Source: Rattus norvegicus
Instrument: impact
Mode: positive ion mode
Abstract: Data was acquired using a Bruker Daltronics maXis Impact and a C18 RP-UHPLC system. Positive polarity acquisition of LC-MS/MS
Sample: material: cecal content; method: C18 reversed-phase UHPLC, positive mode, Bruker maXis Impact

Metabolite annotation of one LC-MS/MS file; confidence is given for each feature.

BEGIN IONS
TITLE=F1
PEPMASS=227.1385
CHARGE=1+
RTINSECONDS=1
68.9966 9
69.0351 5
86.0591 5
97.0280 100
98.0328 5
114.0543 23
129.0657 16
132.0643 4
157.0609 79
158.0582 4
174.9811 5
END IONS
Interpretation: Ion C11H19N2O3+, likely [M+H]+ of C11H18N2O3; structure open. Class: Azolidines.
Candidates for C11H18N2O3 [M+H]+, with the chance of each: pentobarbital, CCCC(C)C1(CC)C(=O)NC(=O)NC1=O 30%; 5-ethyl-5-pentan-3-yl-1,3-diazinane-2,4,6-trione, CCC(CC)C1(CC)C(=O)NC(=O)NC1=O 6%; Amobarbital, CCC1(CCC(C)C)C(=O)N=C(O)NC1=O 6%; 5-ethyl-1-pentan-2-yl-1,3-diazinane-2,4,6-trione, CCCC(C)N1C(=O)NC(=O)C(CC)C1=O 5%; other 53%
Annotated peaks: 68.9966: C3HO2+; 86.0591: C4H8NO+; 97.0280: C5H5O2+; 114.0543: C5H8NO2+; 129.0657: C5H9N2O2+ loss of C6H10O; 132.0643: C5H10NO3+ loss of C6H9N; 157.0609: C6H9N2O3+ loss of C5H10

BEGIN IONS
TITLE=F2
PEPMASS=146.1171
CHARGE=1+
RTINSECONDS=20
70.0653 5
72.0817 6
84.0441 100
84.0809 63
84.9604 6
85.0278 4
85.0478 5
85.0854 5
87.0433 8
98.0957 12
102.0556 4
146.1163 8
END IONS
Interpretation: The ion is C7H16NO2+.
Annotated peaks: 70.0653: C4H8N+ loss of C3H8O2; 84.0441: C4H6NO+ loss of C3H10O; 84.0809: C5H10N+ loss of C2H6O2; 87.0433: C4H7O2+ loss of C3H9N; 98.0957: C6H12N+ loss of CH4O2; 146.1163: C7H16NO2+ precursor

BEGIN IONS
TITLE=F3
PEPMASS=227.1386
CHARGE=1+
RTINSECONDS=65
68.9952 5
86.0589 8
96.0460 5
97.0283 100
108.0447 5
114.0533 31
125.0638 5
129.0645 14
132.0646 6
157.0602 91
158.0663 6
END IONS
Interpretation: Ion C11H19N2O3+, likely [M+H]+ of C11H18N2O3; structure open.
Candidates for C11H18N2O3 [M+H]+, with the chance of each: pentobarbital, CCCC(C)C1(CC)C(=O)NC(=O)NC1=O 30%; 5-ethyl-5-pentan-3-yl-1,3-diazinane-2,4,6-trione, CCC(CC)C1(CC)C(=O)NC(=O)NC1=O 6%; Amobarbital, CCC1(CCC(C)C)C(=O)N=C(O)NC1=O 6%; 5-ethyl-1-pentan-2-yl-1,3-diazinane-2,4,6-trione, CCCC(C)N1C(=O)NC(=O)C(CC)C1=O 5%; other 53%
Annotated peaks: 86.0589: C4H8NO+; 97.0283: C5H5O2+; 108.0447: C6H6NO+; 129.0645: C5H9N2O2+ loss of C6H10O; 132.0646: C5H10NO3+ loss of C6H9N; 157.0602: C6H9N2O3+ loss of C5H10

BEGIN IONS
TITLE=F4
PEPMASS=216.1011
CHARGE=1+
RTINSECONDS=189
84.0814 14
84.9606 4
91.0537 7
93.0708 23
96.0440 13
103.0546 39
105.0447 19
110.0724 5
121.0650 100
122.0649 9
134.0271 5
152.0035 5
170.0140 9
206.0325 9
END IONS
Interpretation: The ion is C13H14NO2+.
Annotated peaks: 84.0814: C5H10N+; 91.0537: C7H7+; 96.0440: C5H6NO+; 103.0546: C8H7+; 121.0650: C8H9O+ loss of C5H5NO

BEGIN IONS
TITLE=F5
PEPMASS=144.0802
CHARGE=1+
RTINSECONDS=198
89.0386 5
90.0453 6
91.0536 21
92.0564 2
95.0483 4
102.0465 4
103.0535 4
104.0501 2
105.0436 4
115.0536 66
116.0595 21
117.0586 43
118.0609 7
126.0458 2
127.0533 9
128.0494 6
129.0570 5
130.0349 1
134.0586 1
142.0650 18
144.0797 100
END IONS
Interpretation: The ion is C10H10N+.
Annotated peaks: 89.0386: C7H5+ loss of C3H5N; 91.0536: C7H7+ loss of C3H3N; 103.0535: C8H7+ loss of C2H3N; 115.0536: C9H7+ loss of CH3N; 127.0533: C10H7+ loss of NH3; 128.0494: C9H6N+ loss of CH4; 144.0797: C10H10N+ precursor

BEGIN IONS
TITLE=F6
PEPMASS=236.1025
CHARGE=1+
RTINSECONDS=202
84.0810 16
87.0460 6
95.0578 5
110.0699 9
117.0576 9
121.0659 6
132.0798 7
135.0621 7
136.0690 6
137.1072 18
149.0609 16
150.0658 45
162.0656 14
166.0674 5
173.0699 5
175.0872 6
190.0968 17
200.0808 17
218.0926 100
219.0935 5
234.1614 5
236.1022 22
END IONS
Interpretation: Ion C11H14N3O3+, likely [M+H]+ of C11H13N3O3; structure open.
Candidates for C11H13N3O3 [M+H]+, with the chance of each: O=C(O)CCCNc1nc2ccc(O)cc2[nH]1 (in silico) 18%; other 82%
Annotated peaks: 84.0810: C5H10N+; 132.0798: C9H10N+; 137.1072: C8H13N2+ loss of C3HNO3; 150.0658: C7H8N3O+ loss of C4H6O2; 162.0656: C8H8N3O+ loss of C3H6O2; 173.0699: C10H9N2O+ loss of CH5NO2; 190.0968: C10H12N3O+ loss of CH2O2; 200.0808: C11H10N3O+ loss of 2 H2O; 218.0926: C11H12N3O2+ loss of H2O; 236.1022: C11H14N3O3+ precursor

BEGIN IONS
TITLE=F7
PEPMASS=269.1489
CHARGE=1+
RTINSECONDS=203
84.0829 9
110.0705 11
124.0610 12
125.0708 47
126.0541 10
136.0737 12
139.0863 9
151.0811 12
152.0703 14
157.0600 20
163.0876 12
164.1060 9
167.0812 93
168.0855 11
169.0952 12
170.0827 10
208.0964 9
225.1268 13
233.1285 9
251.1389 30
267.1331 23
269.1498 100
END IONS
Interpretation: Ion formula probably C13H21N2O4+.
Candidates for C13H20N2O4 [M+H]+, with the chance of each: Cc1ncc(CO)c(CNC(C(=O)O)C(C)C)c1O 11%; other 89%
Annotated peaks: 124.0610: C3H10NO4+; 125.0708: C6H9N2O+; 126.0541: C6H8NO2+; 139.0863: C7H11N2O+; 152.0703: C8H10NO2+; 157.0600: C6H9N2O3+; 164.1060: C10H14NO+; 167.0812: C8H11N2O2+; 170.0827: C11H10N2+•; 208.0964: C11H14NO3+ loss of C2H7NO; 233.1285: C13H17N2O2+ loss of 2 H2O; 251.1389: C13H19N2O3+ loss of H2O; 269.1498: C13H21N2O4+ precursor

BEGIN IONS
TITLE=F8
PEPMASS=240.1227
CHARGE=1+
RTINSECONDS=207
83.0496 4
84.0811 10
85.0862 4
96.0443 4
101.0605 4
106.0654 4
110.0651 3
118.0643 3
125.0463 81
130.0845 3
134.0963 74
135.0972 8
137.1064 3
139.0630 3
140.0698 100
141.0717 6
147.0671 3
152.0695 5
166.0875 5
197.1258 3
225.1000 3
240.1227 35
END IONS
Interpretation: Ion C12H18NO4+, likely [M+H]+ of C12H17NO4; structure open.
Annotated peaks: 83.0496: C5H7O+; 84.0811: C5H10N+; 106.0654: C7H8N+; 125.0463: C6H7NO2+•; 134.0963: C9H12N+; 140.0698: C7H10NO2+; 152.0695: C8H10NO2+ loss of C4H8O2; 240.1227: C12H18NO4+ precursor

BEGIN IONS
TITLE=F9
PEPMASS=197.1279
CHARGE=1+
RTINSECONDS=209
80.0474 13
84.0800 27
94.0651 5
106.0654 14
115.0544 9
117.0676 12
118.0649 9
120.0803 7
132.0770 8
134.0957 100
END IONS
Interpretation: The ion is C10H17N2O2+.
Annotated peaks: 84.0800: C5H10N+; 94.0651: C6H8N+; 106.0654: C7H8N+ loss of C3H9NO2; 115.0544: C9H7+ loss of CH10N2O2; 118.0649: C8H8N+ loss of C2H9NO2; 120.0803: C8H10N+ loss of C2H7NO2; 134.0957: C9H12N+ loss of CH5NO2

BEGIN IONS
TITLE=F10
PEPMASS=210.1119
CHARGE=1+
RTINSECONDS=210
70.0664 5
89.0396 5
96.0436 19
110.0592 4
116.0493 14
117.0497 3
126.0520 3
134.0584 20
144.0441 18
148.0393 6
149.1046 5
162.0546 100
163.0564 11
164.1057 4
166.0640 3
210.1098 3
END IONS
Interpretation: The ion is C11H16NO3+.
Annotated peaks: 96.0436: C5H6NO+; 116.0493: C8H6N+ loss of C3H10O3; 144.0441: C9H6NO+ loss of C2H10O2; 148.0393: C8H6NO2+ loss of C3H10O; 162.0546: C9H8NO2+ loss of C2H8O; 164.1057: C10H14NO+ loss of CH2O2; 210.1098: C11H16NO3+ precursor

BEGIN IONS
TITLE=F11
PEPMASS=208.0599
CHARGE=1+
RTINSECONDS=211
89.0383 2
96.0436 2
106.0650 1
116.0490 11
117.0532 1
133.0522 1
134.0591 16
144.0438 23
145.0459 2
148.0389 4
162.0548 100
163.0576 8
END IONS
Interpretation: Ion C10H10NO4+, likely [M+H]+ of C10H9NO4; structure open. Class: Indoles and derivatives.
Candidates for C10H9NO4 [M+H]+, with the chance of each: 2-(7-hydroxy-2-oxo-1,3-dihydroindol-3-yl)acetic acid, O=C(O)CC1C(=O)Nc2c(O)cccc21 14%; 2-(6-hydroxy-2-oxo-1,3-dihydroindol-3-yl)acetic acid, O=C(O)CC1C(=O)Nc2cc(O)ccc21 5%; 2-(5-hydroxy-2-oxo-1,3-dihydroindol-3-yl)acetic acid, O=C(O)CC1C(=O)Nc2ccc(O)cc21 (in silico) 3%; other 78%
Annotated peaks: 116.0490: C8H6N+ loss of C2H4O4; 134.0591: C8H8NO+ loss of C2H2O3; 144.0438: C9H6NO+ loss of CH2O2 + H2O; 148.0389: C8H6NO2+ loss of C2H4O2; 162.0548: C9H8NO2+ loss of CH2O2

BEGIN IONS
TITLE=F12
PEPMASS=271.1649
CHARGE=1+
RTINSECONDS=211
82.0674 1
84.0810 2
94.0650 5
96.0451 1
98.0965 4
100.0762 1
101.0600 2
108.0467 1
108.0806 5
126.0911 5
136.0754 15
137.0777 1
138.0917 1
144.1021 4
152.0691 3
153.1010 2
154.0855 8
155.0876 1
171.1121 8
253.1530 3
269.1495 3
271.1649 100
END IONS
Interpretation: Ion C13H23N2O4+, likely [M+H]+ of C13H22N2O4; structure open.
Candidates for C13H22N2O4 [M+H]+, with the chance of each: O=C(O)CCCCN=CCC=NCCCCC(=O)O (in silico) 10%; other 90%
Annotated peaks: 84.0810: C5H10N+; 94.0650: C6H8N+; 96.0451: C5H6NO+; 98.0965: C6H12N+; 100.0762: C5H10NO+; 101.0600: C5H9O2+; 108.0806: C7H10N+; 126.0911: C7H12NO+; 136.0754: C8H10NO+; 138.0917: C8H12NO+; 144.1021: C7H14NO2+; 153.1010: C8H13N2O+; 154.0855: C8H12NO2+; 171.1121: C8H15N2O2+; 253.1530: C13H21N2O3+ loss of H2O; 271.1649: C13H23N2O4+ precursor

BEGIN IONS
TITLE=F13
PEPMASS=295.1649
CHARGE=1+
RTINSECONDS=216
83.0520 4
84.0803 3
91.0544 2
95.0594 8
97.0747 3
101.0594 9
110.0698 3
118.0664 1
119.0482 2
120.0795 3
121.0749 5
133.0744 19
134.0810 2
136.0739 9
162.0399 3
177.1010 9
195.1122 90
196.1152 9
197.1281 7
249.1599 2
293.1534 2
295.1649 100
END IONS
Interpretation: The ion is C15H23N2O4+.
Annotated peaks: 95.0594: C5H7N2+; 101.0594: C5H9O2+; 121.0749: C7H9N2+; 177.1010: C10H13N2O+; 195.1122: C10H15N2O2+; 197.1281: C10H17N2O2+ loss of C5H6O2; 295.1649: C15H23N2O4+ precursor

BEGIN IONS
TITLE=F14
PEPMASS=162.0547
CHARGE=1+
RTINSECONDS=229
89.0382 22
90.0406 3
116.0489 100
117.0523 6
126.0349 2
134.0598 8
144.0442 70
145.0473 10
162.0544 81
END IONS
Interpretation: Ion C9H8NO2+, likely [M+H]+ of C9H7NO2; structure open. Class: Quinolines and derivatives.
Annotated peaks: 89.0382: C7H5+ loss of C2H3NO2; 116.0489: C8H6N+ loss of CH2O2; 134.0598: C8H8NO+ loss of CO; 144.0442: C9H6NO+ loss of H2O; 162.0544: C9H8NO2+ precursor

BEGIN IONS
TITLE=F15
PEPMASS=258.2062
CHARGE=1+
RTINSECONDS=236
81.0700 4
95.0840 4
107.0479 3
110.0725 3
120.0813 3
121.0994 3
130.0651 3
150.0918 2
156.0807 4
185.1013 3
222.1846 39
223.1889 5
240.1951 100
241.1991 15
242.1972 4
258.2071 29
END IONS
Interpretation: Ion C14H28NO3+, likely [M+H]+ of C14H27NO3; structure open.
Candidates for C14H27NO3 [M+H]+, with the chance of each: CC1NC(CCCCCCCC(=O)O)CCC1O 21%; other 79%
Annotated peaks: 222.1846: C14H24NO+ loss of 2 H2O; 240.1951: C14H26NO2+ loss of H2O; 258.2071: C14H28NO3+ precursor

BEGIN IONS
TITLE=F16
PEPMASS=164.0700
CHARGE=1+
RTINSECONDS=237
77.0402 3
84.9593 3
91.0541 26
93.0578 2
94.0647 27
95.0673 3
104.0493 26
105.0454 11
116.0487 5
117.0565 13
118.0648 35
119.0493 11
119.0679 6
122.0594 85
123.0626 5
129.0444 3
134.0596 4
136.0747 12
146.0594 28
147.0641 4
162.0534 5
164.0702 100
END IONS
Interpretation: Ion C9H10NO2+, likely [M+H]+ of C9H9NO2; structure open.
Candidates for C9H9NO2 [M+H]+, with the chance of each: O=C1CCc2cccc(O)c2N1 25%; 5-hydroxy-3,4-dihydro-2(1h)-quinolinone, O=C1CCc2c(O)cccc2N1 11%; O=C1CCc2cc(O)ccc2N1 6%; other 58%
Annotated peaks: 91.0541: C7H7+ loss of C2H3NO2; 94.0647: C6H8N+ loss of C3H2O2; 104.0493: C7H6N+ loss of C2H4O2; 116.0487: C8H6N+ loss of CH4O2; 117.0565: C8H7N+•; 118.0648: C8H8N+ loss of CH2O2; 119.0493: C8H7O+ loss of CH3NO; 122.0594: C7H8NO+ loss of C2H2O; 134.0596: C8H8NO+ loss of CH2O; 136.0747: C8H10NO+ loss of CO; 146.0594: C9H8NO+ loss of H2O; 164.0702: C9H10NO2+ precursor

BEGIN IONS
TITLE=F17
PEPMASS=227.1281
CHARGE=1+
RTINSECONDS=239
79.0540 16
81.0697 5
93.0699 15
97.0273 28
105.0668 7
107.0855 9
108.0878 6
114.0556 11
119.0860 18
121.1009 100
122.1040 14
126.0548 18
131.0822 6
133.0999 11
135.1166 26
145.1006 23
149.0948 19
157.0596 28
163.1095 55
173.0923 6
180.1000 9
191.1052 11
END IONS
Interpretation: Ion C12H19O4+, likely [M+H]+ of C12H18O4; structure open.
Candidates for C12H18O4 [M+H]+, with the chance of each: 12-hydroxyjasmonic acid, O=C(O)CC1CCC(=O)C1CC=CCCO 16%; 5-[4-(5-oxooxolan-2-yl)butyl]oxolan-2-one, O=C1CCC(CCCCC2CCC(=O)O2)O1 10%; 3-(2-oxo-1-oxaspiro[4.5]decan-4-yl)propanoic acid, O=C(O)CCC1CC(=O)OC12CCCCC2 3%; other 71%
Annotated peaks: 79.0540: C6H7+; 81.0697: C6H9+; 93.0699: C7H9+; 97.0273: C5H5O2+; 107.0855: C8H11+; 119.0860: C9H11+; 121.1009: C9H13+; 133.0999: C10H13+ loss of C2H6O4; 135.1166: C10H15+ loss of C2H4O4; 145.1006: C11H13+ loss of CH6O4; 149.0948: C10H13O+ loss of C2H6O3; 191.1052: C12H15O2+ loss of 2 H2O

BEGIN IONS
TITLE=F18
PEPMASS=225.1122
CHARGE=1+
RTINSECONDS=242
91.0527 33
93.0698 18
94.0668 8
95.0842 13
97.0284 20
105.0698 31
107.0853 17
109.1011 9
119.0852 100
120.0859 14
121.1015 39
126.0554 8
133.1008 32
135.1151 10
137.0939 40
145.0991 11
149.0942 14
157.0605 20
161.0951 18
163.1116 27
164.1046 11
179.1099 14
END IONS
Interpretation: The ion is C12H17O4+.
Annotated peaks: 93.0698: C7H9+; 97.0284: C5H5O2+; 105.0698: C8H9+; 107.0853: C8H11+; 109.1011: C8H13+; 119.0852: C9H11+; 121.1015: C9H13+; 133.1008: C10H13+ loss of C2H4O4; 161.0951: C11H13O+ loss of CH2O2 + H2O; 163.1116: C11H15O+ loss of CH2O3

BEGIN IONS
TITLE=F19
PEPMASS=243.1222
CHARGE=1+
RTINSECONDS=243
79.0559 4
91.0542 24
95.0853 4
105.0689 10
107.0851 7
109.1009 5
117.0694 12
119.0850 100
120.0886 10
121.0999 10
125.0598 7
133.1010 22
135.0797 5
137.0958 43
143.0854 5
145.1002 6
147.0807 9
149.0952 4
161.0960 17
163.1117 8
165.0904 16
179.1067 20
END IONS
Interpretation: Ion C12H19O5+, likely [M+H]+ of C12H18O5; structure open.
Annotated peaks: 91.0542: C7H7+; 95.0853: C7H11+; 105.0689: C8H9+; 107.0851: C8H11+; 109.1009: C8H13+; 117.0694: C9H9+; 119.0850: C9H11+; 121.0999: C9H13+; 125.0598: C7H9O2+; 133.1010: C10H13+; 135.0797: C9H11O+; 137.0958: C9H13O+; 143.0854: C11H11+; 145.1002: C11H13+ loss of CH6O5; 147.0807: C10H11O+ loss of C2H8O4; 149.0952: C10H13O+ loss of C2H6O4; 161.0960: C11H13O+ loss of CH6O4; 163.1117: C11H15O+ loss of CH4O4; 165.0904: C10H13O2+ loss of C2H6O3; 179.1067: C11H15O2+ loss of CH2O2 + H2O

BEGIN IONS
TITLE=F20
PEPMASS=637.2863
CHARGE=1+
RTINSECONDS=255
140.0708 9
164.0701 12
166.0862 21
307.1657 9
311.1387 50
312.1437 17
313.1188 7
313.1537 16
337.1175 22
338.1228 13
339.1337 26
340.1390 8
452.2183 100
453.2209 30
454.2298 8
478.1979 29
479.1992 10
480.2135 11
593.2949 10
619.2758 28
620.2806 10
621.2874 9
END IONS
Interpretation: Ion C33H41N4O9+, likely [M+H]+ of C33H40N4O9; structure open.
Candidates for C33H40N4O9 [M+H]+, with the chance of each: CC1=C(CCC(=O)O)C(=Cc2[nH]c(CC3NC(=O)C(C(O)CO)=C3C)c(C)c2CCC(=O)O)N=C1C=C1NC(=O)C(C)=C1CCO (in silico) 6%; Cc1c(C=O)[nH]c(Cc2[nH]c3c(c2C)C(=O)C(C(=O)O)C3c2[nH]c(CC3NC(=O)C(CO)C3C)c(C)c2CCC(=O)O)c1CCO (in silico) 4%; other 90%
Annotated peaks: 140.0708: C7H10NO2+; 164.0701: C9H10NO2+; 166.0862: C9H12NO2+; 307.1657: C16H23N2O4+; 311.1387: C18H19N2O3+; 313.1188: C17H17N2O4+; 313.1537: C18H21N2O3+; 337.1175: C19H17N2O4+; 338.1228: C16H20NO7+; 339.1337: C19H19N2O4+; 593.2949: C32H41N4O7+ loss of CO2; 619.2758: C33H39N4O8+ loss of H2O
